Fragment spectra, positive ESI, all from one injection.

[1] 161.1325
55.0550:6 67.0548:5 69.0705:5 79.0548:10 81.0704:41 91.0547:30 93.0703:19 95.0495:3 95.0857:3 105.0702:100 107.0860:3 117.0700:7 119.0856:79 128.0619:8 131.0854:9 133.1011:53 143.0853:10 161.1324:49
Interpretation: Ion formula C12H17+; adduct and structure open. (p = 0.99). Energy setting: 27.5.

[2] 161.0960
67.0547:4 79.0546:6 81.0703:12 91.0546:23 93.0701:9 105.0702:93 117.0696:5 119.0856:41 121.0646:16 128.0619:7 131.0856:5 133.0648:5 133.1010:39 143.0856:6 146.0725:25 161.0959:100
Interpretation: Ion formula C11H13O+; adduct and structure open. (p = 1.00). Energy setting: 27.5.

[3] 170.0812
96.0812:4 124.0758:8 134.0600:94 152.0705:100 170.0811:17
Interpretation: pyridoxine, C8H11NO3, [M+H]+, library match (level 2). SMILES Cc1ncc(CO)c(CO)c1O. (Organoheterocyclic compounds / Pyridines and derivatives). Energy setting: 27.5.

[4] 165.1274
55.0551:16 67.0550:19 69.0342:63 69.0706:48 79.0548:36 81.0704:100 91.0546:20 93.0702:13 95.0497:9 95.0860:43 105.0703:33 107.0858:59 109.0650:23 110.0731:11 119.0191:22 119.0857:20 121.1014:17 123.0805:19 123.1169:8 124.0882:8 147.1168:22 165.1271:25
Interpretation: Main product ions: 107.0858 C8H11+, 95.0860 C7H11+, 81.0704 C6H9+, 79.0548 C6H7+, 69.0706 C5H9+, 69.0342 C4H5O+. Ion formula C11H17O+; adduct and structure open. (p = 1.00). Energy setting: 27.5.

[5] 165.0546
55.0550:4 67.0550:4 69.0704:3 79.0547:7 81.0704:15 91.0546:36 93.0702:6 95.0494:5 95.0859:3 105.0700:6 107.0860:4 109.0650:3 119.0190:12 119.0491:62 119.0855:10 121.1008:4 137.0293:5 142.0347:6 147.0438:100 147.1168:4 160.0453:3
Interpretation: Ion formula C9H9O3+; adduct and structure open. Likely class: Cinnamic acids and derivatives. (p = 1.00). Energy setting: 27.5.

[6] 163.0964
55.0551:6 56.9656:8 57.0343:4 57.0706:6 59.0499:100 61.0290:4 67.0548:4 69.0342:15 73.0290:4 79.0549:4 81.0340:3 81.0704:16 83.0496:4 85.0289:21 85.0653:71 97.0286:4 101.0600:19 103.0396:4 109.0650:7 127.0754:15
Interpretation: C7H15O4+; most likely C7H14O4 as [M+H]+. No structure assigned. (p = 0.91). Energy setting: 27.5.
Candidates for C7H14O4 [M+H]+, with the chance of each: 3,5-dihydroxy-3-methylhexanoic acid, CC(O)CC(C)(O)CC(=O)O: 0.44; 4,6-dihydroxyheptanoic acid, CC(O)CC(O)CCC(=O)O: 0.03; 3,5-dihydroxyheptanoic acid, CCC(O)CC(O)CC(=O)O: 0.03; other: 0.50

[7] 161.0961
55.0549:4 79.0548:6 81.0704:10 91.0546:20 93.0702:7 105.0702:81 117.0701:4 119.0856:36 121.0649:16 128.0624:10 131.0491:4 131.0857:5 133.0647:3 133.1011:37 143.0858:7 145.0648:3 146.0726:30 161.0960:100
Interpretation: Fragment formulas: 133.1011 C10H13+, 105.0702 C8H9+. Ion formula C11H13O+; adduct and structure open. (p = 1.00). Energy setting: 27.5.

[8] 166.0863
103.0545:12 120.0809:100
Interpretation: Level 2: Phenylalanine | C9H11NO2 | [M+H]+ | NC(Cc1ccccc1)C(=O)O. Class: Organic acids and derivatives / Carboxylic acids and derivatives. Energy setting: 27.5.

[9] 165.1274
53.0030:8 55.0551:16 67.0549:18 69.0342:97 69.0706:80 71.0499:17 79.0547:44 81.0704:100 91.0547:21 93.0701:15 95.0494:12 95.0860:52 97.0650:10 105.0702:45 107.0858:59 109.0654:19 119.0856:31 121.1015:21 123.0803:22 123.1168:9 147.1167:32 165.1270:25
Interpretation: Ion formula C11H17O+; adduct and structure open. (p = 1.00). Energy setting: 27.5.

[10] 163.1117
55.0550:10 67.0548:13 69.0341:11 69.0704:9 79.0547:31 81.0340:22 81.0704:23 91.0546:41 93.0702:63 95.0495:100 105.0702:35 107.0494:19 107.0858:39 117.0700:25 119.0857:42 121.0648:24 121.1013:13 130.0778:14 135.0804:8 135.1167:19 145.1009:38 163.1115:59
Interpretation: Main product ions: 95.0495 C6H7O+, 93.0702 C7H9+. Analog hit: Dihydrojasmonic Acid | CCCCCC1C(=O)CCC1CC(=O)O | [M+H-2H2O]+ | delta -14.0157 | -CH2. (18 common, 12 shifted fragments) That gives C11H15O+. Treat the relationship as a lead only. Energy setting: 27.5.

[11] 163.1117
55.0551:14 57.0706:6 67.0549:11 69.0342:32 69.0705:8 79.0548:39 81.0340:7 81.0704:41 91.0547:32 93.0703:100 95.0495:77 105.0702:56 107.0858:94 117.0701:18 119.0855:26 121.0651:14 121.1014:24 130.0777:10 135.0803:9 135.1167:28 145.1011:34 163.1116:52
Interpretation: Main product ions: 107.0858 C8H11+, 105.0702 C8H9+, 95.0495 C6H7O+, 93.0703 C7H9+. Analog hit: Dihydrojasmonic Acid | CCCCCC1C(=O)CCC1CC(=O)O | [M+H-2H2O]+ | delta -14.0157 | -CH2. (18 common, 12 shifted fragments) Ion formula C11H15O+. The link is tentative. Energy setting: 27.5.

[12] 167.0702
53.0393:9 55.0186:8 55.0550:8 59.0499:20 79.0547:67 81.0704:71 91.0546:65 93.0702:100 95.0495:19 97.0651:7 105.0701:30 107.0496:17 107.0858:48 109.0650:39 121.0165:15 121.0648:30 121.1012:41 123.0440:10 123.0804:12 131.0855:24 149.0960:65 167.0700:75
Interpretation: Assigned ions: 93.0702 C7H9+, 91.0546 C7H7+, 81.0704 C6H9+, 79.0547 C6H7+. Ion formula C9H11O3+; adduct and structure open. (p = 1.00). Energy setting: 27.5.

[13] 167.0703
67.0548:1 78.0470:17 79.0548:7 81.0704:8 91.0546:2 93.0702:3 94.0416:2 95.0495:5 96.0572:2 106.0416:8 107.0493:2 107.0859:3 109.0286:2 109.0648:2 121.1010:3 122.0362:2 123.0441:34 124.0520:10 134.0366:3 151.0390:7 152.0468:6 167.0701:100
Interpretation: Assigned ions: 151.0390 C8H7O3+, 123.0441 C7H7O2+. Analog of 4-Allylpyrocatechol (C=CCc1ccc(O)c(O)c1); mass difference +15.9949, +O. 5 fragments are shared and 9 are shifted. Formula C9H10O3, [M+H]+. The formula is firmer than the structure. Energy setting: 27.5.

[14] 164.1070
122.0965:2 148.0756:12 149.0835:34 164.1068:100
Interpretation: C10H14NO+; most likely C10H13NO as [M+H]+. No structure assigned. (p = 0.96). Energy setting: 27.5.
Candidates for C10H13NO [M+H]+, with the chance of each: 1-[4-(dimethylamino)phenyl]ethanone, CC(=O)c1ccc(N(C)C)cc1: 0.20; 1-[4-(dimethylamino)phenyl]ethenol, C=C(O)c1ccc(N(C)C)cc1: 0.03; N,N-dimethyl-2,3-dihydro-1-benzofuran-5-amine, CN(C)c1ccc2c(c1)CCO2: 0.03; other: 0.74

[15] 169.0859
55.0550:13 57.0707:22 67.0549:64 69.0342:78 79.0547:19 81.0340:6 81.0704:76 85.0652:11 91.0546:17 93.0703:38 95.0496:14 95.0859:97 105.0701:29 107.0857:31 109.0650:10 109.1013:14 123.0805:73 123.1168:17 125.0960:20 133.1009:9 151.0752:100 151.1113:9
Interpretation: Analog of Terrein (CCCC1CC(=O)C(=O)C1=O); mass difference +14.0157, +CH2. 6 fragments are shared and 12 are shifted. Formula C9H12O3, [M+H]+. The formula is firmer than the structure. Energy setting: 27.5.

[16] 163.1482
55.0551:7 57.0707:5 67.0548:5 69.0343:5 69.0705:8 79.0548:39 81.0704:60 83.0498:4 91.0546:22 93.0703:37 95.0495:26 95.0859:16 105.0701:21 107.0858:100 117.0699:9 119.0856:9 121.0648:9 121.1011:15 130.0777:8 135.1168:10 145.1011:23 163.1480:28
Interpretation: Assigned ions: 107.0858 C8H11+, 81.0704 C6H9+. Ion formula C12H19+; adduct and structure open. (p = 0.99). Energy setting: 27.5.

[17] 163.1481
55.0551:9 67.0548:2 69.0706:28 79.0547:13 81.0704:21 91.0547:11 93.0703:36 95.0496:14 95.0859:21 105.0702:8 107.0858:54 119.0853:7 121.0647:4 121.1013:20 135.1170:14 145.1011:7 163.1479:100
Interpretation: Assigned ions: 107.0858 C8H11+, 93.0703 C7H9+. Ion formula C12H19+; adduct and structure open. (p = 1.00). Energy setting: 27.5.

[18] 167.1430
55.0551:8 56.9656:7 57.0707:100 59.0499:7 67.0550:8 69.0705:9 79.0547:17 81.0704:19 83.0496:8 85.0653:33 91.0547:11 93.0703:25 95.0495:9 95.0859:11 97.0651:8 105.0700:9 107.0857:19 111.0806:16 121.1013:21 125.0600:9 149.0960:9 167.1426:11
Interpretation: Assigned ions: 121.1013 C9H13+, 93.0703 C7H9+, 85.0653 C5H9O+, 57.0707 C4H9+. C11H19O+; most likely C11H18O as [M+H]+. No structure assigned. (p = 0.91). Energy setting: 27.5.

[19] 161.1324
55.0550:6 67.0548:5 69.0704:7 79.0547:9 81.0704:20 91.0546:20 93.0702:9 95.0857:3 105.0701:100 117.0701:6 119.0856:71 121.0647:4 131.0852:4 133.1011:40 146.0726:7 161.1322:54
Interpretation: Ion formula C12H17+; adduct and structure open. (p = 0.99). Energy setting: 27.5.

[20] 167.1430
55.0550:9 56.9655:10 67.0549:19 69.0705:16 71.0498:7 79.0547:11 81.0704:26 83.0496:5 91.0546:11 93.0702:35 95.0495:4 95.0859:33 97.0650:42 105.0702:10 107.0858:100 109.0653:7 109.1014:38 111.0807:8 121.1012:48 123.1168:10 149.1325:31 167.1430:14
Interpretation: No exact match. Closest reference: Citronellic acid, CC(C)=CCCC(C)CC(=O)O ([M+H-H2O]+ 153.1274), shifted by +14.0157 (+CH2). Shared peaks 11, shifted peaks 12. That gives C11H19O+. Most simply one more CH2 (methylated form or homolog), position undetermined. Treat the relationship as a lead only. Energy setting: 27.5.

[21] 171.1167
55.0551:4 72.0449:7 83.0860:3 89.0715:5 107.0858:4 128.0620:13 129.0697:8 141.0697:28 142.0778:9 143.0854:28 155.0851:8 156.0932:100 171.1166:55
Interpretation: Fragments: 143.0854 C11H11+, 141.0697 C11H9+, 129.0697 C10H9+. Ion formula C13H15+; adduct and structure open. (p = 0.98). Energy setting: 27.5.

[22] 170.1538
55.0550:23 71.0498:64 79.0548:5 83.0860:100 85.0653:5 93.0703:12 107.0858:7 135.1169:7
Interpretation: Fragments: 135.1169 C10H15+, 107.0858 C8H11+, 93.0703 C7H9+, 83.0860 C6H11+, 71.0498 C4H7O+, 55.0550 C4H7+. Best ion formula, uncertain: C10H20NO+. (p = 0.89). Energy setting: 27.5.

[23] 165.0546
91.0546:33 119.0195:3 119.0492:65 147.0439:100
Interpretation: Fragments: 147.0439 C9H7O2+, 119.0492 C8H7O+, 91.0546 C7H7+. [M+H]+ of p-coumaric acid (C9H8O3); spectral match. C(=CC(=O)O)c1ccc(O)cc1 Could also be 3-hydroxycinnamic acid (O=C(O)C=Cc1cccc(O)c1). Compound class: Cinnamic acids and derivatives. Energy setting: 27.5.

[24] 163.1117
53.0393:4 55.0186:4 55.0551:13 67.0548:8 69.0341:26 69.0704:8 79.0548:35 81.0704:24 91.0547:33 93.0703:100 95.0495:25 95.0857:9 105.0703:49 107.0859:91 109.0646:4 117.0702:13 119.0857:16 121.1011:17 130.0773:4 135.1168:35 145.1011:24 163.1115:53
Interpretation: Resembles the [M+H-H2O]+ spectrum of 3-(2-methylpropyl)-3a,4,5,6-tetrahydro-2-benzofuran-1(3h)-one (CC(C)CC1OC(=O)C2=CCCCC21, m/z 177.1274); the precursor differs by -CH2. 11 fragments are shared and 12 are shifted. That gives C11H15O+. The formula is firmer than the structure. Energy setting: 27.5.

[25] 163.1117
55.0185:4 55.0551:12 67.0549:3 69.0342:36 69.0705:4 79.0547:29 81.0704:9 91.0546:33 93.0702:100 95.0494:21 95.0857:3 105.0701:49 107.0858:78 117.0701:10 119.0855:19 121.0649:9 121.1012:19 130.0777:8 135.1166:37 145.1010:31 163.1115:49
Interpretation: Fragments: 135.1166 C10H15+, 107.0858 C8H11+, 105.0701 C8H9+, 93.0702 C7H9+. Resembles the [M+H-H2O]+ spectrum of 3-(2-methylpropyl)-3a,4,5,6-tetrahydro-2-benzofuran-1(3h)-one (CC(C)CC1OC(=O)C2=CCCCC21, m/z 177.1274); the precursor differs by -CH2. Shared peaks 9, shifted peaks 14. Ion formula C11H15O+. The scaffold is a hypothesis. Energy setting: 27.5.

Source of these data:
Study organism: Illicium henryi
Mass spectrometer: Q Exactive
Study: Reference metabolome of Illicium henryi, several tissues, redundant spectra removed
